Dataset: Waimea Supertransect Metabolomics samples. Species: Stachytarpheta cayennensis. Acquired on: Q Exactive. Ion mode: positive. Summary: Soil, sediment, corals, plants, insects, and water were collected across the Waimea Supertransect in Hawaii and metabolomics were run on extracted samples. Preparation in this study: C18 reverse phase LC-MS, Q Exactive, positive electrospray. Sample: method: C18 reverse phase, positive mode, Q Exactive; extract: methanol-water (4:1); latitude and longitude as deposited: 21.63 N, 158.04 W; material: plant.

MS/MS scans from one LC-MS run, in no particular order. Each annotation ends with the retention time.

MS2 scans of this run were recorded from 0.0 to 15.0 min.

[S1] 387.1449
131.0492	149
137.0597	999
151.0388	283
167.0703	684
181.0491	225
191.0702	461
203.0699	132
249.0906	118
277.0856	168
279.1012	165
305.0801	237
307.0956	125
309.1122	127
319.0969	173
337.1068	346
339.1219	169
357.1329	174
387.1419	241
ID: Ion formula C21H23O7+; adduct and structure open. (p = 1.00). RT = 4.2 min.
Peaks:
m/z 131.0492 C9H7O+
m/z 137.0597 C8H9O2+
m/z 151.0388 C8H7O3+
m/z 167.0703 C9H11O3+
m/z 181.0491 C9H9O4+
m/z 191.0702 C11H11O3+
m/z 203.0699 C12H11O3+
m/z 277.0856 C18H13O3+
m/z 309.1122 C19H17O4+ loss of C2H6O3
m/z 319.0969 C20H15O4+ loss of CH8O3
m/z 387.1419 C21H23O7+ (precursor)

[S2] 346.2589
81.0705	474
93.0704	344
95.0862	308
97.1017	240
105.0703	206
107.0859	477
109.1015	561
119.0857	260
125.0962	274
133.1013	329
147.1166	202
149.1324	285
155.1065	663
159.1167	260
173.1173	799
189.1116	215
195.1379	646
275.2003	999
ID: Ion C18H36NO5+, likely [M+NH4]+ of C18H32O5; structure open. Class: Fatty Acyls. (p = 0.99). RT = 4.2 min.
Peaks:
m/z 81.0705 C6H9+
m/z 93.0704 C7H9+
m/z 95.0862 C7H11+
m/z 97.1017 C7H13+
m/z 105.0703 C8H9+
m/z 107.0859 C8H11+
m/z 109.1015 C8H13+
m/z 119.0857 C9H11+
m/z 125.0962 C8H13O+
m/z 133.1013 C10H13+
m/z 147.1166 C11H15+
m/z 149.1324 C11H17+
m/z 155.1065 C9H15O2+
m/z 159.1167 C12H15+
m/z 173.1173 C9H17O3+
m/z 275.2003 C18H27O2+ loss of H9NO3

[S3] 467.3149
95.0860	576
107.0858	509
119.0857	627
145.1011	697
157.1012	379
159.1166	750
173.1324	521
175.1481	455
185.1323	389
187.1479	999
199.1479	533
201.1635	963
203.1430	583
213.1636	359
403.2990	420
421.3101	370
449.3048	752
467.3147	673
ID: Ion formula C30H43O4+; adduct and structure open. (p = 0.99). RT = 3.8 min.
Peaks:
m/z 95.0860 C7H11+
m/z 107.0858 C8H11+
m/z 119.0857 C9H11+
m/z 145.1011 C11H13+
m/z 157.1012 C12H13+
m/z 159.1166 C12H15+
m/z 173.1324 C13H17+
m/z 175.1481 C13H19+
m/z 185.1323 C14H17+
m/z 187.1479 C14H19+
m/z 199.1479 C15H19+
m/z 201.1635 C15H21+
m/z 203.1430 C14H19O+
m/z 213.1636 C16H21+
m/z 421.3101 C29H41O2+ loss of CH2O2
m/z 449.3048 C30H41O3+ loss of H2O
m/z 467.3147 C30H43O4+ (precursor)

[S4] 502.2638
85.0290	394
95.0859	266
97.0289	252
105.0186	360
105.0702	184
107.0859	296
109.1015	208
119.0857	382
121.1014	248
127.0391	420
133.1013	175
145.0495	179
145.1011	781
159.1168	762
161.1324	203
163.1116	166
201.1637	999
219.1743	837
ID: Ion C24H40NO10+, likely [M+NH4]+ of C24H36O10; structure open. Class: Prenol lipids. (p = 0.99). RT = 4.0 min.
Peaks:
m/z 85.0290 C4H5O2+
m/z 95.0859 C7H11+
m/z 97.0289 C5H5O2+
m/z 105.0186 C3H5O4+
m/z 105.0702 C8H9+
m/z 107.0859 C8H11+
m/z 109.1015 C8H13+
m/z 119.0857 C9H11+
m/z 121.1014 C9H13+
m/z 127.0391 C6H7O3+
m/z 133.1013 C10H13+
m/z 145.0495 C6H9O4+
m/z 145.1011 C11H13+
m/z 159.1168 C12H15+
m/z 161.1324 C12H17+
m/z 163.1116 C11H15O+
m/z 201.1637 C15H21+
m/z 219.1743 C15H23O+

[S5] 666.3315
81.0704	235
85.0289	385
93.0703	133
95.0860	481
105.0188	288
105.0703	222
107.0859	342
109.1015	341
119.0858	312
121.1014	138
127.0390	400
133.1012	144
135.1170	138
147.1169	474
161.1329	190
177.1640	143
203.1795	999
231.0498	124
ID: Ion C30H52NO15+, likely [M+NH4]+ of C30H48O15; structure open. (p = 0.99). RT = 3.8 min.
Peaks:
m/z 81.0704 C6H9+
m/z 85.0289 C4H5O2+
m/z 93.0703 C7H9+
m/z 95.0860 C7H11+
m/z 105.0188 C3H5O4+
m/z 105.0703 C8H9+
m/z 107.0859 C8H11+
m/z 109.1015 C8H13+
m/z 119.0858 C9H11+
m/z 121.1014 C9H13+
m/z 127.0390 C6H7O3+
m/z 133.1012 C10H13+
m/z 135.1170 C10H15+
m/z 147.1169 C11H15+
m/z 161.1329 C12H17+
m/z 177.1640 C13H21+
m/z 203.1795 C15H23+
m/z 231.0498 C9H11O7+

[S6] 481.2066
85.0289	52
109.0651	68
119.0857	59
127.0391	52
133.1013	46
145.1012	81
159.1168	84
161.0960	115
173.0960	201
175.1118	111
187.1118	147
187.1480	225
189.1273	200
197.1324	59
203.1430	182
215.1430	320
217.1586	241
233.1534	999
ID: Ion formula C24H33O10+; adduct and structure open. Class: Prenol lipids. (p = 0.99). RT = 4.1 min.
Peaks:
m/z 85.0289 C4H5O2+
m/z 109.0651 C7H9O+
m/z 119.0857 C9H11+
m/z 127.0391 C6H7O3+
m/z 133.1013 C10H13+
m/z 145.1012 C11H13+
m/z 159.1168 C12H15+
m/z 161.0960 C11H13O+
m/z 173.0960 C12H13O+
m/z 175.1118 C12H15O+
m/z 187.1118 C13H15O+
m/z 187.1480 C14H19+
m/z 189.1273 C13H17O+
m/z 197.1324 C15H17+
m/z 203.1430 C14H19O+
m/z 215.1430 C15H19O+
m/z 217.1586 C15H21O+
m/z 233.1534 C15H21O2+

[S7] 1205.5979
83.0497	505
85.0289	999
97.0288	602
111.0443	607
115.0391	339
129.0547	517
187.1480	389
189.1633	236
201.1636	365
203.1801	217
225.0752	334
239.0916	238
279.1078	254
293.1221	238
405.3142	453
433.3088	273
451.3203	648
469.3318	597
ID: Ion formula C58H93O26+; adduct and structure open. Class: Prenol lipids. (p = 1.00). RT = 3.9 min.
Peaks:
m/z 83.0497 C5H7O+
m/z 85.0289 C4H5O2+
m/z 97.0288 C5H5O2+
m/z 111.0443 C6H7O2+
m/z 115.0391 C5H7O3+
m/z 129.0547 C6H9O3+
m/z 187.1480 C14H19+
m/z 189.1633 C14H21+
m/z 201.1636 C15H21+
m/z 203.1801 C15H23+
m/z 239.0916 C12H15O5+
m/z 279.1078 C11H19O8+
m/z 469.3318 C30H45O4+

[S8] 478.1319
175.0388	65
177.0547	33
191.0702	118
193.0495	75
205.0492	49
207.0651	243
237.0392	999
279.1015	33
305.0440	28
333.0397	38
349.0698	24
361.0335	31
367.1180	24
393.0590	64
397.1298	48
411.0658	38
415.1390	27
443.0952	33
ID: Ion C22H24NO11+, likely [M+NH4]+ of C22H20O11; structure open. (p = 0.94). RT = 4.2 min.
Peaks:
m/z 175.0388 C10H7O3+
m/z 191.0702 C11H11O3+
m/z 193.0495 C10H9O4+
m/z 205.0492 C11H9O4+
m/z 207.0651 C11H11O4+
m/z 237.0392 C11H9O6+

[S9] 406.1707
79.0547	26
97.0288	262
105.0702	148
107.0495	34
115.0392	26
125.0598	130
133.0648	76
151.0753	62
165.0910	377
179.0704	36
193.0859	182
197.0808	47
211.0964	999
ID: Ion C17H28NO10+, likely [M+NH4]+ of C17H24O10; structure open. Class: Prenol lipids. (p = 0.98). RT = 3.4 min.
Peaks:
m/z 97.0288 C5H5O2+
m/z 105.0702 C8H9+
m/z 125.0598 C7H9O2+
m/z 133.0648 C9H9O+
m/z 151.0753 C9H11O2+
m/z 165.0910 C10H13O2+
m/z 193.0859 C11H13O3+
m/z 197.0808 C10H13O4+
m/z 211.0964 C11H15O4+

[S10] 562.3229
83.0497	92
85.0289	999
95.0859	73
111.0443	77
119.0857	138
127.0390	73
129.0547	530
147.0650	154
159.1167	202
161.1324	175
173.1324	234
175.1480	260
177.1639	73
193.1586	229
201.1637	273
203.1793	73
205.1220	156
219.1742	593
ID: Ion C27H48NO11+, likely [M+NH4]+ of C27H44O11; structure open. (p = 0.98). RT = 3.8 min.
Peaks:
m/z 83.0497 C5H7O+
m/z 85.0289 C4H5O2+
m/z 95.0859 C7H11+
m/z 111.0443 C6H7O2+
m/z 119.0857 C9H11+
m/z 127.0390 C6H7O3+
m/z 129.0547 C6H9O3+
m/z 147.0650 C6H11O4+
m/z 159.1167 C12H15+
m/z 161.1324 C12H17+
m/z 173.1324 C13H17+
m/z 175.1480 C13H19+
m/z 177.1639 C13H21+
m/z 193.1586 C13H21O+
m/z 201.1637 C15H21+
m/z 203.1793 C15H23+
m/z 205.1220 C13H17O2+
m/z 219.1742 C15H23O+

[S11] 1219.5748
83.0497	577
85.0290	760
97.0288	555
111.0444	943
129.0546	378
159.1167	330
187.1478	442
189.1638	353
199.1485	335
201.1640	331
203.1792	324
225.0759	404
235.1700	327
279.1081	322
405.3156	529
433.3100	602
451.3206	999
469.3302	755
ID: Ion formula C58H91O27+; adduct and structure open. Class: Prenol lipids. (p = 0.99). RT = 4.0 min.
Peaks:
m/z 83.0497 C5H7O+
m/z 85.0290 C4H5O2+
m/z 97.0288 C5H5O2+
m/z 111.0444 C6H7O2+
m/z 129.0546 C6H9O3+
m/z 159.1167 C12H15+
m/z 187.1478 C14H19+
m/z 189.1638 C14H21+
m/z 199.1485 C15H19+
m/z 201.1640 C15H21+
m/z 203.1792 C15H23+
m/z 225.0759 C11H13O5+
m/z 235.1700 C15H23O2+
m/z 279.1081 C11H19O8+
m/z 405.3156 C29H41O+
m/z 433.3100 C30H41O2+
m/z 451.3206 C30H43O3+

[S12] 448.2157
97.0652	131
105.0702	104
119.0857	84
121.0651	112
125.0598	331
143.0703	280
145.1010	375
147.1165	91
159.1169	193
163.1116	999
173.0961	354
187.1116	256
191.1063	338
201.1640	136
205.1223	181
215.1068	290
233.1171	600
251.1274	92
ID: Ion C20H34NO10+, likely [M+NH4]+ of C20H30O10; structure open. (p = 0.99). RT = 3.6 min.
Chance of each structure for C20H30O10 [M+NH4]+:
CC(C=CC(=O)O)=CC=CCC(OC1OC(CO)C(O)C(O)C1O)C(C)CC(=O)O: 41%
something else: 59%
Peaks:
m/z 97.0652 C6H9O+
m/z 105.0702 C8H9+
m/z 119.0857 C9H11+
m/z 121.0651 C8H9O+
m/z 125.0598 C7H9O2+
m/z 143.0703 C7H11O3+
m/z 145.1010 C11H13+
m/z 147.1165 C11H15+
m/z 159.1169 C12H15+
m/z 163.1116 C11H15O+
m/z 173.0961 C12H13O+
m/z 187.1116 C13H15O+
m/z 191.1063 C12H15O2+
m/z 201.1640 C15H21+
m/z 205.1223 C13H17O2+
m/z 215.1068 C14H15O2+
m/z 233.1171 C14H17O3+

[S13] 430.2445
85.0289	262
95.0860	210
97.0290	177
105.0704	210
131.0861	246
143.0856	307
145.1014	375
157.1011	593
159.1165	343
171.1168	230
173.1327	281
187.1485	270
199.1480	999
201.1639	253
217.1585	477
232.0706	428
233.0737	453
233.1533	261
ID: Ion C21H36NO8+, likely [M+NH4]+ of C21H32O8; structure open. Class: Prenol lipids. (p = 0.98). RT = 3.6 min.
Peaks:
m/z 85.0289 C4H5O2+
m/z 95.0860 C7H11+
m/z 97.0290 C5H5O2+
m/z 105.0704 C8H9+
m/z 131.0861 C10H11+
m/z 143.0856 C11H11+
m/z 145.1014 C11H13+
m/z 157.1011 C12H13+
m/z 159.1165 C12H15+
m/z 171.1168 C13H15+
m/z 173.1327 C13H17+
m/z 187.1485 C14H19+
m/z 199.1480 C15H19+
m/z 201.1639 C15H21+
m/z 217.1585 C15H21O+
m/z 233.1533 C15H21O2+

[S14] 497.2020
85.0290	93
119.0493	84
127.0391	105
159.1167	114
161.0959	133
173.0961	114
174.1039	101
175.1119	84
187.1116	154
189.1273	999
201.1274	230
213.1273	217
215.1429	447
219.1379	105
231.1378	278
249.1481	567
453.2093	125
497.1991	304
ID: Ion formula C24H33O11+; adduct and structure open. (p = 0.94). RT = 3.4 min.
Peaks:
m/z 85.0290 C4H5O2+
m/z 119.0493 C8H7O+
m/z 127.0391 C6H7O3+
m/z 159.1167 C12H15+
m/z 161.0959 C11H13O+
m/z 173.0961 C12H13O+
m/z 174.1039 C12H14O+•
m/z 175.1119 C12H15O+
m/z 187.1116 C13H15O+
m/z 189.1273 C13H17O+
m/z 201.1274 C14H17O+
m/z 213.1273 C15H17O+
m/z 215.1429 C15H19O+
m/z 219.1379 C14H19O2+
m/z 231.1378 C15H19O2+
m/z 249.1481 C15H21O3+
m/z 497.1991 C24H33O11+ (precursor)

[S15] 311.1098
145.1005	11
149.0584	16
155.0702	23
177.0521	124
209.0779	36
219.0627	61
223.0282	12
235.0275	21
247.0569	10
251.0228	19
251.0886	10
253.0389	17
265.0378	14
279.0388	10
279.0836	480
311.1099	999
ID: Ion C13H20NaO7+, likely [M+Na]+ of C13H20O7; structure open. (p = 0.98). RT = 3.6 min.
Peaks:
m/z 155.0702 C8H11O3+
m/z 177.0521 C8H10NaO3+
m/z 209.0779 C9H14NaO4+
m/z 219.0627 C10H12NaO4+ loss of C3H8O3
m/z 279.0836 C12H16NaO6+ loss of CH4O
m/z 311.1099 C13H20NaO7+ (precursor)

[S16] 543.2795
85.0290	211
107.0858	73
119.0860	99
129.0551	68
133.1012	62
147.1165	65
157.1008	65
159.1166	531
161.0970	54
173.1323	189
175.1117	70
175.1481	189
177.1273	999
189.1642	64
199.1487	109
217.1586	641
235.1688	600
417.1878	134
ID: Ion formula C27H43O11+; adduct and structure open. (p = 0.99). RT = 3.6 min.
Peaks:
m/z 85.0290 C4H5O2+
m/z 107.0858 C8H11+
m/z 119.0860 C9H11+
m/z 129.0551 C6H9O3+
m/z 133.1012 C10H13+
m/z 147.1165 C11H15+
m/z 157.1008 C12H13+
m/z 159.1166 C12H15+
m/z 161.0970 C11H13O+
m/z 173.1323 C13H17+
m/z 175.1117 C12H15O+
m/z 175.1481 C13H19+
m/z 177.1273 C12H17O+
m/z 189.1642 C14H21+
m/z 199.1487 C15H19+
m/z 217.1586 C15H21O+

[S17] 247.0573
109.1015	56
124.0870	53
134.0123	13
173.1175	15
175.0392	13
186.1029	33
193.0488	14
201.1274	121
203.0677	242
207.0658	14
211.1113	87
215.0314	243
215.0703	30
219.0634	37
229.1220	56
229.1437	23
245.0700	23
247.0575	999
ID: Ion C11H12NaO5+, likely [M+Na]+ of C11H12O5; structure open. (p = 0.98). RT = 3.7 min.
Chance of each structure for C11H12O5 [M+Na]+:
Elenolide, CC=C(C=O)C1CC(=O)OC=C1C(=O)OC: 10%
something else: 90%
Peaks:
m/z 175.0392 C10H7O3+ loss of CH5NaO2
m/z 203.0677 C10H12NaO3+ loss of CO2
m/z 207.0658 C11H11O4+ loss of HNaO
m/z 215.0314 C10H8NaO4+ loss of CH4O
m/z 219.0634 C10H12NaO4+ loss of CO
m/z 247.0575 C11H12NaO5+ (precursor)

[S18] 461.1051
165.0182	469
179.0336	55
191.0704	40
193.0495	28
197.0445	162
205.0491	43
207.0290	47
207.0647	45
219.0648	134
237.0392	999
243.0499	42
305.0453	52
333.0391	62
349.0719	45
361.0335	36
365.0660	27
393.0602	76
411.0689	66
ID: Formula C15H16F3N8O4P ([M+H]+), rings plus double bonds: 11. No structure assigned. RT = 4.2 min

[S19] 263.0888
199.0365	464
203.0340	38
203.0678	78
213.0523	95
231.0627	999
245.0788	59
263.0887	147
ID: Ion formula C12H16NaO5+; adduct and structure open. Another ion of the same compound would help confirm this. (p = 0.93). RT = 4.2 min.
Peaks:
m/z 203.0678 C10H12NaO3+ loss of C2H4O2
m/z 231.0627 C11H12NaO4+ loss of CH4O
m/z 245.0788 C12H14NaO4+ loss of H2O
m/z 263.0887 C12H16NaO5+ (precursor)

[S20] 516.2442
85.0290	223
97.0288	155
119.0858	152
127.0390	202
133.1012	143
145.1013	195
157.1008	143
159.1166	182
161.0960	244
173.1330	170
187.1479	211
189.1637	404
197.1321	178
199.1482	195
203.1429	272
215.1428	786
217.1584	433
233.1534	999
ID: Ion C24H38NO11+, likely [M+NH4]+ of C24H34O11; structure open. (p = 0.97). RT = 3.7 min.
Peaks:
m/z 85.0290 C4H5O2+
m/z 97.0288 C5H5O2+
m/z 119.0858 C9H11+
m/z 127.0390 C6H7O3+
m/z 133.1012 C10H13+
m/z 145.1013 C11H13+
m/z 157.1008 C12H13+
m/z 159.1166 C12H15+
m/z 161.0960 C11H13O+
m/z 173.1330 C13H17+
m/z 187.1479 C14H19+
m/z 189.1637 C14H21+
m/z 197.1321 C15H17+
m/z 199.1482 C15H19+
m/z 203.1429 C14H19O+
m/z 215.1428 C15H19O+
m/z 217.1584 C15H21O+
m/z 233.1534 C15H21O2+

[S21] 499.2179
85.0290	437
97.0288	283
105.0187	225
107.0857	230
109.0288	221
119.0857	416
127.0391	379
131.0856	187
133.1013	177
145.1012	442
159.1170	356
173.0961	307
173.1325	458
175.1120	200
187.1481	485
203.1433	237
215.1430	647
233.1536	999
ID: Ion C24H35O11+, likely [M+H]+ of C24H34O11; structure open. Class: Prenol lipids. (p = 0.97). RT = 3.6 min.
Peaks:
m/z 85.0290 C4H5O2+
m/z 97.0288 C5H5O2+
m/z 105.0187 C3H5O4+
m/z 107.0857 C8H11+
m/z 109.0288 C6H5O2+
m/z 119.0857 C9H11+
m/z 127.0391 C6H7O3+
m/z 131.0856 C10H11+
m/z 133.1013 C10H13+
m/z 145.1012 C11H13+
m/z 159.1170 C12H15+
m/z 173.0961 C12H13O+
m/z 173.1325 C13H17+
m/z 175.1120 C12H15O+
m/z 187.1481 C14H19+
m/z 203.1433 C14H19O+
m/z 215.1430 C15H19O+
m/z 233.1536 C15H21O2+

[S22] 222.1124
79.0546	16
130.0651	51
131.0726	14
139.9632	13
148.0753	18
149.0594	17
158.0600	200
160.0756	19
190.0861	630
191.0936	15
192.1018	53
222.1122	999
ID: Ion formula C12H16NO3+; adduct and structure open. (p = 1.00). RT = 3.5 min.
Peaks:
m/z 130.0651 C9H8N+ loss of C3H8O3
m/z 158.0600 C10H8NO+ loss of C2H8O2
m/z 190.0861 C11H12NO2+ loss of CH4O
m/z 192.1018 C11H14NO2+ loss of CH2O
m/z 222.1122 C12H16NO3+ (precursor)

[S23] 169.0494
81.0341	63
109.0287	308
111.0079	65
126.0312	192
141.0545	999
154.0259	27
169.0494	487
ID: Ion C8H9O4+, likely [M+H]+ of C8H8O4; structure open. (p = 0.84). RT = 3.8 min.
Chance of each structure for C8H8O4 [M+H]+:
2,6-Dimethoxyquinone, COC1=CC(=O)C=C(OC)C1=O: 30%
2,5-Dimethoxy-1,4-benzoquinone, COC1=CC(=O)C(OC)=CC1=O: 17%
4,5-dimethoxycyclohexa-3,5-diene-1,2-dione, COC1=CC(=O)C(=O)C=C1OC: 9%
3,5-dimethoxycyclohexa-3,5-diene-1,2-dione, COC1=CC(=O)C(=O)C(OC)=C1: 5%
something else: 39%
Peaks:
m/z 81.0341 C5H5O+ loss of C3H4O3
m/z 109.0287 C6H5O2+ loss of C2H4O2
m/z 111.0079 C5H3O3+ loss of C3H6O
m/z 126.0312 C6H6O3+•
m/z 141.0545 C7H9O3+ loss of CO
m/z 169.0494 C8H9O4+ (precursor)

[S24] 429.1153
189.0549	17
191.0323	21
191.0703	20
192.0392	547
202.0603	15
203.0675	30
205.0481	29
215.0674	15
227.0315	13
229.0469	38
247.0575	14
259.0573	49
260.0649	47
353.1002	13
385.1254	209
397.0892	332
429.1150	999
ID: Ion C20H22NaO9+, likely [M+Na]+ of C20H22O9; structure open. (p = 0.94). RT = 3.8 min.
Peaks:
m/z 192.0392 C8H9NaO4+•
m/z 203.0675 C10H12NaO3+
m/z 205.0481 C9H10NaO4+
m/z 229.0469 C11H10NaO4+
m/z 259.0573 C12H12NaO5+
m/z 397.0892 C19H18NaO8+ loss of CH4O
m/z 429.1150 C20H22NaO9+ (precursor)

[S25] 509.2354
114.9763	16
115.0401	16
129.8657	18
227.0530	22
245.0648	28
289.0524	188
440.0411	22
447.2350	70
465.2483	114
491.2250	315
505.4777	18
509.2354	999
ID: Ion C24H38NaO10+, likely [M+Na]+ of C24H38O10; structure open. (p = 0.96). RT = 4.1 min.
Peaks:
m/z 115.0401 C5H7O3+
m/z 227.0530 C8H12NaO6+
m/z 465.2483 C23H38NaO8+ loss of CO2
m/z 491.2250 C24H36NaO9+ loss of H2O
m/z 509.2354 C24H38NaO10+ (precursor)

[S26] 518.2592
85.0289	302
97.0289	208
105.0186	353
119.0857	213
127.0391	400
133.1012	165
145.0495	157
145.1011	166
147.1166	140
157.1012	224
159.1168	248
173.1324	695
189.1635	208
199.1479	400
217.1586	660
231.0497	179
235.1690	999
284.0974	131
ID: Ion C24H40NO11+, likely [M+NH4]+ of C24H36O11; structure open. (p = 0.99). RT = 3.5 min.
Peaks:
m/z 85.0289 C4H5O2+
m/z 97.0289 C5H5O2+
m/z 105.0186 C3H5O4+
m/z 119.0857 C9H11+
m/z 127.0391 C6H7O3+
m/z 133.1012 C10H13+
m/z 145.0495 C6H9O4+
m/z 145.1011 C11H13+
m/z 147.1166 C11H15+
m/z 157.1012 C12H13+
m/z 159.1168 C12H15+
m/z 173.1324 C13H17+
m/z 189.1635 C14H21+
m/z 199.1479 C15H19+
m/z 217.1586 C15H21O+
m/z 231.0497 C9H11O7+
m/z 235.1690 C15H23O2+
m/z 284.0974 C9H18NO9+

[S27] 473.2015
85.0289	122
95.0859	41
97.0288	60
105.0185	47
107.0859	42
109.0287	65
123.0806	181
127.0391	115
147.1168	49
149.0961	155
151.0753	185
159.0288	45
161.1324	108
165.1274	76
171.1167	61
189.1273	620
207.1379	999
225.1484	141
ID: Ion formula C22H33O11+; adduct and structure open. (p = 0.99). RT = 3.4 min.
Peaks:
m/z 85.0289 C4H5O2+
m/z 95.0859 C7H11+
m/z 97.0288 C5H5O2+
m/z 105.0185 C3H5O4+
m/z 107.0859 C8H11+
m/z 109.0287 C6H5O2+
m/z 123.0806 C8H11O+
m/z 127.0391 C6H7O3+
m/z 147.1168 C11H15+
m/z 149.0961 C10H13O+
m/z 151.0753 C9H11O2+
m/z 159.0288 C6H7O5+
m/z 161.1324 C12H17+
m/z 165.1274 C11H17O+
m/z 171.1167 C13H15+
m/z 189.1273 C13H17O+
m/z 207.1379 C13H19O2+
m/z 225.1484 C13H21O3+

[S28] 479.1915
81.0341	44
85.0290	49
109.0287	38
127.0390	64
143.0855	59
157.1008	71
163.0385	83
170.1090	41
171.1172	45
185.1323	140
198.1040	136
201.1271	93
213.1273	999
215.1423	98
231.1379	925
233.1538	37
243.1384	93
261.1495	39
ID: Ion formula C24H31O10+; adduct and structure open. (p = 0.91). RT = 3.4 min.
Peaks:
m/z 81.0341 C5H5O+
m/z 85.0290 C4H5O2+
m/z 127.0390 C6H7O3+
m/z 143.0855 C11H11+
m/z 157.1008 C12H13+
m/z 163.0385 C9H7O3+
m/z 171.1172 C13H15+
m/z 185.1323 C14H17+
m/z 198.1040 C14H14O+•
m/z 201.1271 C14H17O+
m/z 213.1273 C15H17O+
m/z 231.1379 C15H19O2+
m/z 243.1384 C16H19O2+

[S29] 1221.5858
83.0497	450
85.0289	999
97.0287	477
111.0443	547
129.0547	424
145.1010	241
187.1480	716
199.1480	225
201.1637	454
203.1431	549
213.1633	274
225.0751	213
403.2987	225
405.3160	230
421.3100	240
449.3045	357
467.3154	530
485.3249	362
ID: Ion formula C58H93O27+; adduct and structure open. Class: Prenol lipids. (p = 0.99). RT = 3.8 min.
Peaks:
m/z 83.0497 C5H7O+
m/z 85.0289 C4H5O2+
m/z 97.0287 C5H5O2+
m/z 111.0443 C6H7O2+
m/z 129.0547 C6H9O3+
m/z 145.1010 C11H13+
m/z 187.1480 C14H19+
m/z 199.1480 C15H19+
m/z 201.1637 C15H21+
m/z 203.1431 C14H19O+
m/z 405.3160 C29H41O+
m/z 421.3100 C29H41O2+
m/z 467.3154 C30H43O4+
